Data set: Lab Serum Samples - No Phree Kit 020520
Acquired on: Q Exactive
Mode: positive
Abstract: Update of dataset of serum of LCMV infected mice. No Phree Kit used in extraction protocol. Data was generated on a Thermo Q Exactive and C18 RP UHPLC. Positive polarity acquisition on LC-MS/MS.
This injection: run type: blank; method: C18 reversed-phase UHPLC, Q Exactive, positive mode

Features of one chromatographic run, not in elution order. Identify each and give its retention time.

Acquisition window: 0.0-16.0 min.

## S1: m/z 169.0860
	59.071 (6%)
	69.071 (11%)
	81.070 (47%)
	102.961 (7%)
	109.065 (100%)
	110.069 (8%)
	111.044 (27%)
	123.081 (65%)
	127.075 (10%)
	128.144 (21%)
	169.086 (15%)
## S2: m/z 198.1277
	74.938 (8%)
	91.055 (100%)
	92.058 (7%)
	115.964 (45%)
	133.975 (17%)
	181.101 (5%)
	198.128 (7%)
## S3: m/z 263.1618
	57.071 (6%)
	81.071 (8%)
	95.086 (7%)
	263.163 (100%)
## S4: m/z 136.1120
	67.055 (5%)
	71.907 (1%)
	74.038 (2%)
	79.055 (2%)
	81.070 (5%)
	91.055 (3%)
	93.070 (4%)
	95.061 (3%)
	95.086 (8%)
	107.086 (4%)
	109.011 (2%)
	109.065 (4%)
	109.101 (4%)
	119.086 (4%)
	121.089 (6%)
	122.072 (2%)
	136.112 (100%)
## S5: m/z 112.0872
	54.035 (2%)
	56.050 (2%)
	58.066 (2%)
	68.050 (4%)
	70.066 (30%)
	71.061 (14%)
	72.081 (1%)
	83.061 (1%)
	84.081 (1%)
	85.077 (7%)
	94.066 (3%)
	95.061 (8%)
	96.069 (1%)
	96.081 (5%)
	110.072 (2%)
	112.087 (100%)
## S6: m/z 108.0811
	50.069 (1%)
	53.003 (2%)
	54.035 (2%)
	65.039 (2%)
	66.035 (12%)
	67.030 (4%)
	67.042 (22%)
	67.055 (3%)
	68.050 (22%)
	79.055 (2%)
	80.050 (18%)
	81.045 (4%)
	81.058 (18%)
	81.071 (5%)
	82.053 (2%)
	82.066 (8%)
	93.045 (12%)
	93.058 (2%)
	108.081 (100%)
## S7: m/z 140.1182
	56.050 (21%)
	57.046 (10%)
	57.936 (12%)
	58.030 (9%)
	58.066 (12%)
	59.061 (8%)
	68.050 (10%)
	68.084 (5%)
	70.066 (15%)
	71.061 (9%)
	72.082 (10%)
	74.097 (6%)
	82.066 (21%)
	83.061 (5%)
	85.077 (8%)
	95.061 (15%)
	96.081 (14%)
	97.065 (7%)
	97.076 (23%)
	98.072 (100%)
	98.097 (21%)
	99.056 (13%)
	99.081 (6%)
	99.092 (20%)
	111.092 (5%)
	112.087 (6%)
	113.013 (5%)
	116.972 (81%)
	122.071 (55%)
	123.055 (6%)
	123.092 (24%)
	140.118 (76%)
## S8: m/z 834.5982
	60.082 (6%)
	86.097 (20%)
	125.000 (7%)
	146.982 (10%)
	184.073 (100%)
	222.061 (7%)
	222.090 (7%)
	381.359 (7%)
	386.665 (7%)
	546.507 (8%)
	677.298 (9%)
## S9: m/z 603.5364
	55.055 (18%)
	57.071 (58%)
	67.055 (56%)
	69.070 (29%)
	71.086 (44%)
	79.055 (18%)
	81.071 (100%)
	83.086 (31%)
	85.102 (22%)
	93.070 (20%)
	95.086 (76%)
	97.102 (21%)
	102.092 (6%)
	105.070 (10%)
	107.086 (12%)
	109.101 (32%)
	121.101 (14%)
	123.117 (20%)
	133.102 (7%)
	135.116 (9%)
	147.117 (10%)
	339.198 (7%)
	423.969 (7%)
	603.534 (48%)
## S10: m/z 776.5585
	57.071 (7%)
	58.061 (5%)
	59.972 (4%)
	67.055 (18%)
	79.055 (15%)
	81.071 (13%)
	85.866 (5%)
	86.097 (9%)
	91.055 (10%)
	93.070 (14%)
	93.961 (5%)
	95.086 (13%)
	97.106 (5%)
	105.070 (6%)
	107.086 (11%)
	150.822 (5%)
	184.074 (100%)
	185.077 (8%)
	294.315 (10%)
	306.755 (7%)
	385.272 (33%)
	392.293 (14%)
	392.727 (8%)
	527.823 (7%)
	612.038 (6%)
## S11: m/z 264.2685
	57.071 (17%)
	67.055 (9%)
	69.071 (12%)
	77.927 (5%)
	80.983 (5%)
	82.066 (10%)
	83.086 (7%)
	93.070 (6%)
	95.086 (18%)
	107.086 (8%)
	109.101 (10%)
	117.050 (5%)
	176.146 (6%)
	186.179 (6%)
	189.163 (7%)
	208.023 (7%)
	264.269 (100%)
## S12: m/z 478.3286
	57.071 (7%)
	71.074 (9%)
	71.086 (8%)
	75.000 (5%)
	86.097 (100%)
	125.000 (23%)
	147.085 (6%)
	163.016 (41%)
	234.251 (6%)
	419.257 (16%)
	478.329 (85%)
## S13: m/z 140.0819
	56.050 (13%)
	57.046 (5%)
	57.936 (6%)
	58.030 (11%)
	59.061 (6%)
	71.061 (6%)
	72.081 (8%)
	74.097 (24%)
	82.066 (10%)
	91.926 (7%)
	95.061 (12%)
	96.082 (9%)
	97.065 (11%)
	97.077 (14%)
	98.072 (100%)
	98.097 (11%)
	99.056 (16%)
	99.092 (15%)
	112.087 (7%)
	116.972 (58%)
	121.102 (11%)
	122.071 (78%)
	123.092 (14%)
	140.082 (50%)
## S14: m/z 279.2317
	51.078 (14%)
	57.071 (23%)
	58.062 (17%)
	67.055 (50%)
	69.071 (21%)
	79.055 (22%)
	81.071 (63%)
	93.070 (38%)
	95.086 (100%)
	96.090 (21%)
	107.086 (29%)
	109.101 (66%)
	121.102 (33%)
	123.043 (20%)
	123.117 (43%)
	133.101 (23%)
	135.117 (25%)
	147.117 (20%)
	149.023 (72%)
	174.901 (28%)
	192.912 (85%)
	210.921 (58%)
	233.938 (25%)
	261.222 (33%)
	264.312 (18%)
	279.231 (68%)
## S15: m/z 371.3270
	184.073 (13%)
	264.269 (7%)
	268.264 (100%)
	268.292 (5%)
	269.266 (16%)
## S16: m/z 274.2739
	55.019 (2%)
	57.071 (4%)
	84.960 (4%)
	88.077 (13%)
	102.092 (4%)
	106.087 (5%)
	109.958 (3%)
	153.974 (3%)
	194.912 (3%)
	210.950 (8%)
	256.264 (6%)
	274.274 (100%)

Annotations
S1 (169.0860): Likely formula C9H12O3 ([M+H]+, ion C9H13O3+). tR 10.7 min.
Candidates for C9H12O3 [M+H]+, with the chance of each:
3-methyl-2-(3-oxobutyl)-2H-furan-5-one, CC(=O)CCC1OC(=O)C=C1C (0.13)
3,5-dimethyl-5-(2-oxopropyl)furan-2-one, CC(=O)CC1(C)C=C(C)C(=O)O1 (0.05)
CC(=O)CCC1=C(C)COC1=O (in silico) (0.04)
other (0.78)
S2 (198.1277): Composition C14H16N+; not identified further. Likely class: Benzene and substituted derivatives. tR 10.0 min.
S3 (263.1618): Composition C14H24NaO3+; not identified further. Another ion of the same compound would help confirm this. tR 2.3 min.
S4 (136.1120): Composition C9H14N+; not identified further. tR 2.7 min.
S5 (112.0872): Composition C5H10N3+; not identified further. tR 4.9 min.
S6 (108.0811): Composition C7H10N+; not identified further. tR 3.1 min.
S7 (140.1182): Composition C7H14N3+; not identified further. tR 3.5 min.
S8 (834.5982): Lipid PC 40:6 (C48H84NO8P, [M+H]+); chains and positions are not fixed. tR 2.8 min.
S9 (603.5364): Likely formula C39H72O5 ([M+H-H2O]+, ion C39H71O4+). tR 6.0 min.
S10 (776.5585): Composition C45H79NO7P+; not identified further. Likely class: Glycerophospholipids. tR 2.7 min.
S11 (264.2685): Composition C18H34N+; not identified further. tR 10.4 min.
Candidates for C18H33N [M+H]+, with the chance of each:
octadec-11-enenitrile, CCCCCCC=CCCCCCCCCCC#N (0.08)
oleonitrile, CCCCCCCCC=CCCCCCCCC#N (0.07)
CN(C)CCC1C2CCC3C2C(C)(C)CCCC13C (0.06)
other (0.79)
S12 (478.3286): Composition C24H49NO6P+; not identified further. Likely class: Glycerophospholipids. tR 2.3 min.
S13 (140.0819): Likely formula C6H9N3O ([M+H]+, ion C6H10N3O+). Likely class: Organonitrogen compounds. tR 2.8 min.
S14 (279.2317): Composition C18H31O2+; not identified further. Likely class: Fatty Acyls. tR 2.4 min.
S15 (371.3270): Composition C21H43N2O3+; not identified further. tR 2.4 min.
S16 (274.2739): Composition C16H36NO2+; not identified further. tR 10.3 min.
